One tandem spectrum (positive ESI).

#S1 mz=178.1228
over 20%: 86.0602 [C4H8NO+ (loss of C7H8)], 119.0491 [C8H7O+ (loss of C3H9N)], 178.1228 [precursor]
up to 20%: 91.0214, 91.0543 [C7H7+ (loss of C4H9NO)], 113.9639, 120.0445 [C7H6NO+ (loss of C4H10)], 132.0808 [C9H10N+ (loss of C2H6O)], 136.0507, 160.0511
Identity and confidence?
C11H16NO+; most likely C11H15NO as [M+H]+. No structure assigned. Eluted at 46 s.
Candidates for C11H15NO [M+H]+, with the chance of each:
  3-methyl-N-propylbenzamide, CCCNC(=O)c1cccc(C)c1, p=7%
  N-ethyl-N,3-dimethylbenzamide, CCN(C)C(=O)c1cccc(C)c1, p=3%
  none of these, p=90%

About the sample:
Species: Amycolatopsis
Acquired on: Q-Exactive
Study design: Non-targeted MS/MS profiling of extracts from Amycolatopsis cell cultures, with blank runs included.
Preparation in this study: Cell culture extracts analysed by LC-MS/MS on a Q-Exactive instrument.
Sample metadata: method: Q-Exactive LC-MS/MS; material: cell culture extract
Project: Amycolatopsis Extracts
